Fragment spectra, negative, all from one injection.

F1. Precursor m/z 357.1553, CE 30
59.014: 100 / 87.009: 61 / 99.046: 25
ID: Composition C17H25O8-; not identified further. Estimated probability 0.94. RT = 1110 s.
Peak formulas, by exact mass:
  59.014 = C2H3O2-
  87.009 = C3H3O3-
  99.046 = C5H7O2-

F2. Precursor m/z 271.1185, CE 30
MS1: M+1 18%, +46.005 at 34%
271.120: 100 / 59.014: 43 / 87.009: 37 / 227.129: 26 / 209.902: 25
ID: Composition C13H19O6-; not identified further. Estimated probability 0.90. RT = 1106 s.
Peak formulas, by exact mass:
  59.014 = C2H3O2-
  87.009 = C3H3O3-
  227.129 = C12H19O4-
  271.120 = precursor

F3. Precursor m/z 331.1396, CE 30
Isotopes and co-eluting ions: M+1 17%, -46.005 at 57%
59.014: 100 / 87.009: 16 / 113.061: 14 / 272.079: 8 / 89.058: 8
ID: Composition C15H23O8-; not identified further. Estimated probability 0.95. RT = 1106 s.
Peak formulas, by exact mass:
  59.014 = C2H3O2-
  87.009 = C3H3O3-
  113.061 = C6H9O2-

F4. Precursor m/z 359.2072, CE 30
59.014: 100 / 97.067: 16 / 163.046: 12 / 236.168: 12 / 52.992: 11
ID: Composition C18H31O7-; not identified further. Estimated probability 0.93. RT = 1111 s.
Peak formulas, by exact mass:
  59.014 = C2H3O2-
  97.067 = C6H9O-

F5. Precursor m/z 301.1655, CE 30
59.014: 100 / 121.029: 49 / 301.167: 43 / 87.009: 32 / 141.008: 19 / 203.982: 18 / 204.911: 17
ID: Composition C15H25O6-; not identified further. Estimated probability 0.99. RT = 1109 s.
Peak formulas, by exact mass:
  59.014 = C2H3O2-
  87.009 = C3H3O3-
  121.029 = C7H5O2-
  301.167 = precursor

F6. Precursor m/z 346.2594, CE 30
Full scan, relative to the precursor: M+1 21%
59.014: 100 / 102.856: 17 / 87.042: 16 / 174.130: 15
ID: Composition C18H36NO5-; not identified further. Estimated probability 0.95. RT = 1105 s.
Peak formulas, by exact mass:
  59.014 = C2H3O2-

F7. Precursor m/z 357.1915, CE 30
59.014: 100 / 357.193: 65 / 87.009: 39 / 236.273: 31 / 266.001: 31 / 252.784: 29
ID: Composition C18H29O7-; not identified further. Estimated probability 0.91. RT = 1108 s.
Peak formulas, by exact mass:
  59.014 = C2H3O2-
  87.009 = C3H3O3-
  357.193 = precursor

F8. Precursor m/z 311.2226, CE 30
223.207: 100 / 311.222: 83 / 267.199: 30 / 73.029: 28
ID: Composition C18H31O4-; not identified further. Estimated probability 0.96. RT = 1110 s.
Peak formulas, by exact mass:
  73.029 = C3H5O2-
  223.207 = C15H27O-
  311.222 = precursor

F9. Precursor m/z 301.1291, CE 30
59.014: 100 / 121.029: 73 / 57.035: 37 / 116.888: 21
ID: Composition C14H21O7-; not identified further. Estimated probability 0.96. RT = 1106 s.
Peak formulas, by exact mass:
  57.035 = C3H5O-
  59.014 = C2H3O2-
  121.029 = C7H5O2-

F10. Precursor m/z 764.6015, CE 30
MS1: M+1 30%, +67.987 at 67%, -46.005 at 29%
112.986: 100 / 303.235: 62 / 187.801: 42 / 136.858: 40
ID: Composition C43H81F3NO6-; not identified further. This ion alone may not settle the call. Estimated probability 0.97. RT = 1105 s.
Peak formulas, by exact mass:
  112.986 = C2F3O2-
  303.235 = C17H32FO3-

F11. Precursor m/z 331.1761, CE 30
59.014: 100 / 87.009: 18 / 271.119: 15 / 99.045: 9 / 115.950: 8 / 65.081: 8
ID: Composition C16H27O7-; not identified further. Estimated probability 0.98. RT = 1109 s.
Peak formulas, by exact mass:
  59.014 = C2H3O2-
  87.009 = C3H3O3-
  99.045 = C5H7O2-
  271.119 = C13H19O6-

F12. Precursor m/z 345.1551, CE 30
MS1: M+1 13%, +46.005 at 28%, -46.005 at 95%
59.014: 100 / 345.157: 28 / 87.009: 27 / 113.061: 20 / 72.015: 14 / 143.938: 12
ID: Composition C16H25O8-; not identified further. Estimated probability 0.91. RT = 1110 s.
Peak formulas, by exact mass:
  59.014 = C2H3O2-
  87.009 = C3H3O3-
  113.061 = C6H9O2-
  345.157 = precursor

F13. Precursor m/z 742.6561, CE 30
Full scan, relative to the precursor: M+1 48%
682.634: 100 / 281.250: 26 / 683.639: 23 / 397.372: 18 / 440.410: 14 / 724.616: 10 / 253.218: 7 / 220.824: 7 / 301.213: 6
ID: Lipid Cer 42:0;O4 (C42H85NO5, [M+CH3COO]-); chains and positions are not fixed. Estimated probability 0.96. RT = 1107 s.
Peak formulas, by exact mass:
  253.218 = C16H29O2-
  397.372 = C28H47N-•
  440.410 = C27H54NO3-
  682.634 = C42H84NO5-

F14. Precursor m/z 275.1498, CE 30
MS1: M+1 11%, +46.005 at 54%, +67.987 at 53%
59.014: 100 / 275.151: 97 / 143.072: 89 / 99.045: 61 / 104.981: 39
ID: Composition C13H23O6-; not identified further. Estimated probability 0.92. RT = 1111 s.
Peak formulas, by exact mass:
  59.014 = C2H3O2-
  99.045 = C5H7O2-
  143.072 = C7H11O3-
  275.151 = precursor

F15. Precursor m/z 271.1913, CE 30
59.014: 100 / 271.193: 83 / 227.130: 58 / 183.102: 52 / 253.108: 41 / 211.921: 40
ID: Composition C15H27O4-; not identified further. Estimated probability 0.96. RT = 1108 s.
Peak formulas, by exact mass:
  59.014 = C2H3O2-
  183.102 = C10H15O3-
  271.193 = precursor

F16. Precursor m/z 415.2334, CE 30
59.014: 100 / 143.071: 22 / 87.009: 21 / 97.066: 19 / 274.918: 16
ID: Composition C21H35O8-; not identified further. Estimated probability 0.98. RT = 1111 s.
Peak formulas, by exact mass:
  59.014 = C2H3O2-
  87.009 = C3H3O3-
  97.066 = C6H9O-
  143.071 = C7H11O3-

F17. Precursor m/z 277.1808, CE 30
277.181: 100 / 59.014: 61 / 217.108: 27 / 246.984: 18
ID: Composition C17H25O3-; not identified further. Possibly formed in the source. Estimated probability 0.90. RT = 1111 s.
Peak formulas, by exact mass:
  59.014 = C2H3O2-
  277.181 = precursor

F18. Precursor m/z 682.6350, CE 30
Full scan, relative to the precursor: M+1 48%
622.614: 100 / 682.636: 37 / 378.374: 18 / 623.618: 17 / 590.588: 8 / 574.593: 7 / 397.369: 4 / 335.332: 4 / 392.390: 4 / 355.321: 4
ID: Composition C42H84NO5-; not identified further. Class: Sphingolipids. Estimated probability 1.00. RT = 1109 s.
Peak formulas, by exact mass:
  335.332 = C23H43O-
  378.374 = C25H48NO-
  397.369 = C25H49O3-
  574.593 = C39H76NO-
  590.588 = C39H76NO2-
  622.614 = C40H80NO3-
  682.636 = precursor

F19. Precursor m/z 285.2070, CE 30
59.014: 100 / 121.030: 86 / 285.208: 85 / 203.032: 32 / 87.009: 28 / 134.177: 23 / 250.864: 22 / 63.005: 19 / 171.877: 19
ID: Composition C16H29O4-; not identified further. Estimated probability 1.00. RT = 1111 s.
Peak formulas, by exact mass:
  59.014 = C2H3O2-
  87.009 = C3H3O3-
  121.030 = C7H5O2-
  285.208 = precursor

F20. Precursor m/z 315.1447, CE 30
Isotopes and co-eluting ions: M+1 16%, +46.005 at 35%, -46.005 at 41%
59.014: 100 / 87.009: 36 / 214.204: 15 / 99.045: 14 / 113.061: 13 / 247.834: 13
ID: Composition C15H23O7-; not identified further. Estimated probability 0.91. RT = 1106 s.
Peak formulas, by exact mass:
  59.014 = C2H3O2-
  87.009 = C3H3O3-
  99.045 = C5H7O2-
  113.061 = C6H9O2-

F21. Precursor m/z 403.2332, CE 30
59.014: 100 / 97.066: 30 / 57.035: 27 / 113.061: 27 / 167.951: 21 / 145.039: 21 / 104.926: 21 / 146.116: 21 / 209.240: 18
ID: Composition C20H35O8-; not identified further. Estimated probability 0.98. RT = 1111 s.
Peak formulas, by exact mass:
  57.035 = C3H5O-
  59.014 = C2H3O2-
  97.066 = C6H9O-
  113.061 = C6H9O2-

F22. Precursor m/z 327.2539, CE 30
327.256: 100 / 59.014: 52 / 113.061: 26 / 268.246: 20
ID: Composition C19H35O4-; not identified further. Estimated probability 0.95. RT = 1108 s.
Peak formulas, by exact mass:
  59.014 = C2H3O2-
  113.061 = C6H9O2-
  327.256 = precursor

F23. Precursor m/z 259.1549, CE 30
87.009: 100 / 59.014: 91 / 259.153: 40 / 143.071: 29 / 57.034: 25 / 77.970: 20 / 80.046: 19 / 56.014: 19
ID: Composition C13H23O5-; not identified further. Estimated probability 0.99. RT = 1111 s.
Peak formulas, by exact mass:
  57.034 = C3H5O-
  59.014 = C2H3O2-
  87.009 = C3H3O3-
  143.071 = C7H11O3-
  259.153 = precursor

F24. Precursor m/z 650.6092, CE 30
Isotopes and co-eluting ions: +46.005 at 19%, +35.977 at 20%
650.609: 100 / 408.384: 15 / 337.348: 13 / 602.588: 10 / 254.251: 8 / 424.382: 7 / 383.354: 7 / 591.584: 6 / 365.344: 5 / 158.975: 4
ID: C41H80NO4-; most likely C41H81NO4 as [M-H]-. No structure assigned. Estimated probability 0.95. RT = 1111 s.
Peak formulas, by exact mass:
  337.348 = C23H45O-
  383.354 = C24H47O3-
  408.384 = C26H50NO2-
  602.588 = C40H76NO2-
  650.609 = precursor

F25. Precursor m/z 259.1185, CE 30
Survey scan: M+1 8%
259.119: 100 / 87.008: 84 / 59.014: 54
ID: Composition C12H19O6-; not identified further. Estimated probability 0.98. RT = 1109 s.
Peak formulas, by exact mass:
  59.014 = C2H3O2-
  87.008 = C3H3O3-
  259.119 = precursor

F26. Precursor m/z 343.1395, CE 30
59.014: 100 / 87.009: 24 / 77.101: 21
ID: Composition C16H23O8-; not identified further. Estimated probability 0.96. RT = 1108 s.
Peak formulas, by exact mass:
  59.014 = C2H3O2-
  87.009 = C3H3O3-

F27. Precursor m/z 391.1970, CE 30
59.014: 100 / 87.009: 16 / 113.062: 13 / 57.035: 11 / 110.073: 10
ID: Composition C18H31O9-; not identified further. Estimated probability 0.91. RT = 1109 s.
Peak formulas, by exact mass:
  57.035 = C3H5O-
  59.014 = C2H3O2-
  87.009 = C3H3O3-
  113.062 = C6H9O2-

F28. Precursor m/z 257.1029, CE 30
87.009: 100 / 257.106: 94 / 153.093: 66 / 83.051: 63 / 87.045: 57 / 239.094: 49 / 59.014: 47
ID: Composition C12H17O6-; not identified further. Estimated probability 0.92. RT = 1108 s.
Peak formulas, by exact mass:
  59.014 = C2H3O2-
  83.051 = C5H7O-
  87.009 = C3H3O3-
  87.045 = C4H7O2-
  153.093 = C9H13O2-

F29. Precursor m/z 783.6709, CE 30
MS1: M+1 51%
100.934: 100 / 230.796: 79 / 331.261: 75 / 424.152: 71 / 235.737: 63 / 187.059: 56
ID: Not annotated. RT = 1106 s

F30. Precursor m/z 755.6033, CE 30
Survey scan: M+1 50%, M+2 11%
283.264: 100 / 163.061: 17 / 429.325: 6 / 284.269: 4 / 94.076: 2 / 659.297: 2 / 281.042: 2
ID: Unknown. RT = 1106 s

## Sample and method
MS platform: Thermo Orbitrap ID-X Tribrid
Preparation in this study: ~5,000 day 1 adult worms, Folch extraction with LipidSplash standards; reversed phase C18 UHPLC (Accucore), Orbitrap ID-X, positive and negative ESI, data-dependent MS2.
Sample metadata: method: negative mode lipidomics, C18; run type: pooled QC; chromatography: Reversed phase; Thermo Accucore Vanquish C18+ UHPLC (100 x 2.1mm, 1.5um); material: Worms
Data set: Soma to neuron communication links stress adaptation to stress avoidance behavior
